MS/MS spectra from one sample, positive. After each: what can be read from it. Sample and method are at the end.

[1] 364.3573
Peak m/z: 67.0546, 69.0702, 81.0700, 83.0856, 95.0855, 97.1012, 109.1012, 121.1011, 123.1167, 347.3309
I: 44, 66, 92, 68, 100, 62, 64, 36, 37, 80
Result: Ion formula C24H46NO+; adduct and structure open. It comes off at 476 s.
Annotated peaks: 67.0546: C5H7+; 69.0702: C5H9+; 81.0700: C6H9+; 83.0856: C6H11+; 95.0855: C7H11+; 97.1012: C7H13+; 109.1012: C8H13+; 121.1011: C9H13+; 123.1167: C9H15+; 347.3309: C24H43O+ (loss of NH3)

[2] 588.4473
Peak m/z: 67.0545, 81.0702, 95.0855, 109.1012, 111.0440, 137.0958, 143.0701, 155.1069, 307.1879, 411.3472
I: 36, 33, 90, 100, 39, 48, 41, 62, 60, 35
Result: C32H62NO8+; most likely C32H58O8 as [M+NH4]+. No structure assigned. It comes off at 533 s.
Annotated peaks: 67.0545: C5H7+; 81.0702: C6H9+; 95.0855: C7H11+; 109.1012: C8H13+; 111.0440: C6H7O2+; 137.0958: C9H13O+; 143.0701: C7H11O3+; 155.1069: C9H15O2+; 411.3472: C25H47O4+ (loss of C7H15NO4)

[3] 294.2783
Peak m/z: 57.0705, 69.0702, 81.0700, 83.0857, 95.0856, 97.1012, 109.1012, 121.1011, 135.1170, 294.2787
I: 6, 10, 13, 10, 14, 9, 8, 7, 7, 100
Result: Ion formula C19H36NO+; adduct and structure open. It comes off at 453 s.
Annotated peaks: 57.0705: C4H9+; 69.0702: C5H9+; 81.0700: C6H9+; 83.0857: C6H11+; 95.0856: C7H11+ (loss of C12H25NO); 97.1012: C7H13+ (loss of C12H23NO); 109.1012: C8H13+ (loss of C11H23NO); 121.1011: C9H13+ (loss of C10H23NO); 135.1170: C10H15+ (loss of C9H21NO); 294.2787: C19H36NO+ precursor

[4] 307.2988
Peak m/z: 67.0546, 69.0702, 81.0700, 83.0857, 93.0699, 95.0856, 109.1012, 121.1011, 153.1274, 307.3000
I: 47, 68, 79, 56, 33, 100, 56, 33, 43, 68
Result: Ion formula C21H39O+; adduct and structure open. It comes off at 452 s.
Annotated peaks: 67.0546: C5H7+; 69.0702: C5H9+; 81.0700: C6H9+; 83.0857: C6H11+; 93.0699: C7H9+; 95.0856: C7H11+; 109.1012: C8H13+ (loss of C13H26O); 121.1011: C9H13+ (loss of C12H26O); 153.1274: C10H17O+ (loss of C11H22); 307.3000: C21H39O+ precursor

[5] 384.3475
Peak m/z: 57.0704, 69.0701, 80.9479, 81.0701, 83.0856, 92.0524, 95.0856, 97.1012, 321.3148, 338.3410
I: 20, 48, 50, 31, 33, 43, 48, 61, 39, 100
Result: C23H46NO3+; most likely C23H45NO3 as [M+H]+. No structure assigned. It comes off at 501 s.
Annotated peaks: 57.0704: C4H9+; 69.0701: C5H9+; 81.0701: C6H9+; 83.0856: C6H11+; 95.0856: C7H11+; 97.1012: C7H13+; 321.3148: C22H41O+ (loss of CH5NO2); 338.3410: C22H44NO+ (loss of CH2O2)

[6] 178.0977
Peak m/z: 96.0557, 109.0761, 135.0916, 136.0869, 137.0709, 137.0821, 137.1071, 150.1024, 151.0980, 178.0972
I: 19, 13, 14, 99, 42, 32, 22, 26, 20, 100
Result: Ion formula C9H12N3O+; adduct and structure open. It comes off at 703 s.
Annotated peaks: 96.0557: C4H6N3+ (loss of C5H6O); 109.0761: C6H9N2+ (loss of C3H3NO); 135.0916: C8H11N2+ (loss of HNCO); 136.0869: C7H10N3+ (loss of C2H2O); 137.0709: C7H9N2O+ (loss of C2H3N); 150.1024: C8H12N3+ (loss of CO); 178.0972: C9H12N3O+ precursor

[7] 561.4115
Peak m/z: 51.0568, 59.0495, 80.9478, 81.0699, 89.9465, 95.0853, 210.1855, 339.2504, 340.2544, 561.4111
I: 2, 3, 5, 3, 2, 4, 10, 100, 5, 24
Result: C32H58NaO6+; most likely C32H58O6 as [M+Na]+. No structure assigned. It comes off at 490 s.
Annotated peaks: 339.2504: C18H36NaO4+; 561.4111: C32H58NaO6+ precursor

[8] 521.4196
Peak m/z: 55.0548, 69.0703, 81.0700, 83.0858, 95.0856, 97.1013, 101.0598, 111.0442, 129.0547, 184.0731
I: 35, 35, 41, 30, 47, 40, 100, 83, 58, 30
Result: Best ion formula, uncertain: C32H57O5+. This ion alone may not settle the call. It comes off at 496 s.
Annotated peaks: 55.0548: C4H7+; 69.0703: C5H9+; 81.0700: C6H9+; 83.0858: C6H11+; 95.0856: C7H11+; 97.1013: C7H13+; 101.0598: C5H9O2+; 111.0442: C6H7O2+; 129.0547: C6H9O3+; 184.0731: C9H12O4+•

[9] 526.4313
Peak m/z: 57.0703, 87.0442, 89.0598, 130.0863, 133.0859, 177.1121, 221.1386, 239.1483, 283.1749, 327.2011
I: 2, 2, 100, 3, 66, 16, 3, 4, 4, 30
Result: C27H60NO8+; most likely C27H56O8 as [M+NH4]+. No structure assigned. Likely class: Organooxygen compounds. It comes off at 445 s.
Annotated peaks: 327.2011: C14H31O8+ (loss of C13H29N)
Candidates for C27H56O8 [M+NH4]+, with the chance of each: CCCCCCCCCCCCCOCCOCCOCCOCCOCCOCCOCCO 0.19; CCCCCCCCCCCC(C)OCCOCCOCCOCCOCCOCCOCCO (in silico) 0.10; not listed 0.71

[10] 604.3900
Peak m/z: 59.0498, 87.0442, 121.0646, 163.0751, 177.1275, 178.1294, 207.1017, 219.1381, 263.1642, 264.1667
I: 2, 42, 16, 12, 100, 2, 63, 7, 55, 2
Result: Formula only (level 4): C27H54O13, [M+NH4]+. It comes off at 553 s.
Annotated peaks: 87.0442: C4H7O2+; 121.0646: C8H9O+; 163.0751: C10H11O2+; 177.1275: C12H17O+; 207.1017: C12H15O3+; 219.1381: C14H19O2+; 263.1642: C16H23O3+

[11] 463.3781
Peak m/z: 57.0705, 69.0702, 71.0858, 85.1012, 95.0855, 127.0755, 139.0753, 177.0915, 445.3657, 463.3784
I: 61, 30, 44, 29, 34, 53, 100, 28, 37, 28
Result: Ion formula C29H51O4+; adduct and structure open. It comes off at 553 s.
Annotated peaks: 57.0705: C4H9+; 69.0702: C5H9+; 71.0858: C5H11+; 85.1012: C6H13+; 95.0855: C7H11+; 127.0755: C7H11O2+; 139.0753: C8H11O2+; 177.0915: C11H13O2+; 445.3657: C29H49O3+ (loss of H2O); 463.3784: C29H51O4+ precursor

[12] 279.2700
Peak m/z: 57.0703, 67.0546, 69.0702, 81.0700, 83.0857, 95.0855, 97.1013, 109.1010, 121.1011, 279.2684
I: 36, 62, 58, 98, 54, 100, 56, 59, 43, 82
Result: Ion formula C19H35O+; adduct and structure open. It comes off at 489 s.
Annotated peaks: 57.0703: C4H9+; 67.0546: C5H7+; 69.0702: C5H9+; 81.0700: C6H9+ (loss of C13H26O); 83.0857: C6H11+ (loss of C13H24O); 95.0855: C7H11+ (loss of C12H24O); 97.1013: C7H13+ (loss of C12H22O); 109.1010: C8H13+ (loss of C11H22O); 121.1011: C9H13+ (loss of C10H22O); 279.2684: C19H35O+ precursor

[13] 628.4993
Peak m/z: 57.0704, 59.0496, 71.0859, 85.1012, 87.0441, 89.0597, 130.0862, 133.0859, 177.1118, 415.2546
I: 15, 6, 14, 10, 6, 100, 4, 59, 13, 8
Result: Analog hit: Polidocanol | CCCCCCCCCCCCOCCOCCOCCOCCOCCOCCOCCOCCOCCO | [M+NH4]+ | delta +28.0313 | +C2H4. 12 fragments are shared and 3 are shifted. That gives C32H66O10 ([M+NH4]+). Probably C2H4 more (chain two carbons longer, or two methyls); the site is not known. The scaffold is a hypothesis. It comes off at 466 s.
Annotated peaks: 57.0704: C4H9+; 71.0859: C5H11+; 85.1012: C6H13+; 87.0441: C4H7O2+; 89.0597: C4H9O2+; 133.0859: C6H13O3+; 177.1118: C8H17O4+; 415.2546: C18H39O10+

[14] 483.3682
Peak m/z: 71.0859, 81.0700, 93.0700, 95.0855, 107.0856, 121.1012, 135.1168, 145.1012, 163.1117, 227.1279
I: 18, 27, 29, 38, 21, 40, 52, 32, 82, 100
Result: C28H51O6+; most likely C28H50O6 as [M+H]+. No structure assigned. It comes off at 549 s.
Annotated peaks: 71.0859: C5H11+; 81.0700: C6H9+; 93.0700: C7H9+; 95.0855: C7H11+; 107.0856: C8H11+; 121.1012: C9H13+; 135.1168: C10H15+; 145.1012: C11H13+; 163.1117: C11H15O+; 227.1279: C12H19O4+

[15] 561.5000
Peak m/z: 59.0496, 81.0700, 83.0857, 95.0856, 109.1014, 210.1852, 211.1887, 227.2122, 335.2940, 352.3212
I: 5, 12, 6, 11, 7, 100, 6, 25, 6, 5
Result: Best ion formula, uncertain: C35H65N2O3+. It comes off at 478 s.
Annotated peaks: 59.0496: C3H7O+; 81.0700: C6H9+; 83.0857: C6H11+; 95.0856: C7H11+; 109.1014: C8H13+; 210.1852: C13H24NO+; 227.2122: C13H27N2O+; 335.2940: C22H39O2+; 352.3212: C22H42NO2+

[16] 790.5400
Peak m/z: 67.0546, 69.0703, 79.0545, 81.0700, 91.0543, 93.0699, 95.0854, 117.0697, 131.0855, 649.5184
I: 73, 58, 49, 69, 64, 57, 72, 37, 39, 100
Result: Level 3: PE 40:7 | C45H76NO8P | [M+H]+. Sum composition; the individual chains are not resolved. It comes off at 545 s.
Annotated peaks: 67.0546: C5H7+; 69.0703: C5H9+; 79.0545: C6H7+; 81.0700: C6H9+; 91.0543: C7H7+; 93.0699: C7H9+; 95.0854: C7H11+; 117.0697: C9H9+; 131.0855: C10H11+; 649.5184: C43H69O4+ (loss of C2H8NO4P)

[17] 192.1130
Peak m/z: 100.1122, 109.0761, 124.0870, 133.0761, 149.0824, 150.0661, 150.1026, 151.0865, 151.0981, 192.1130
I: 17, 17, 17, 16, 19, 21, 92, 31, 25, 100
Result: Ion formula C10H14N3O+; adduct and structure open. It comes off at 705 s.
Annotated peaks: 109.0761: C6H9N2+ (loss of C4H5NO); 124.0870: C6H10N3+ (loss of C4H4O); 133.0761: C8H9N2+ (loss of C2H5NO); 150.0661: C7H8N3O+ (loss of C3H6); 150.1026: C8H12N3+ (loss of C2H2O); 151.0865: C8H11N2O+ (loss of C2H3N); 192.1130: C10H14N3O+ precursor

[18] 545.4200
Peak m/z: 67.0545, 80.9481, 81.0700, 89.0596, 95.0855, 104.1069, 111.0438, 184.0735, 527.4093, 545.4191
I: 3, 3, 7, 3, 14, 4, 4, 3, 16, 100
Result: Best ion formula, uncertain: C34H57O5+. It comes off at 503 s.
Annotated peaks: 67.0545: C5H7+; 81.0700: C6H9+; 95.0855: C7H11+; 111.0438: C6H7O2+; 184.0735: C9H12O4+•; 527.4093: C34H55O4+ (loss of H2O); 545.4191: C34H57O5+ precursor

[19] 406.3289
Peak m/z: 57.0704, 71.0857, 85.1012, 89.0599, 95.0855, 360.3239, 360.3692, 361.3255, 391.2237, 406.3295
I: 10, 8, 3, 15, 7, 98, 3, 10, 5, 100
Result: C23H45NNaO3+; most likely C23H45NO3 as [M+Na]+. No structure assigned. This ion alone may not settle the call. It comes off at 500 s.
Annotated peaks: 57.0704: C4H9+; 71.0857: C5H11+; 95.0855: C7H11+; 360.3239: C22H43NNaO+ (loss of CH2O2); 406.3295: C23H45NNaO3+ precursor

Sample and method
Organism: Mus musculus
Instrument: Q Exactive
Study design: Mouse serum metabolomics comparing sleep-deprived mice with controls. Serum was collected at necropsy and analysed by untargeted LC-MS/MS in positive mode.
Sample: method: C18 reverse phase, positive mode, Q Exactive; extract: methanol-water (4:1); material: serum; treatment: sleep deprivation; strain: C57BL/6N
Data set: ONR Primary - plasma
Tags: sleep, GNPS, plasma, metabolomics
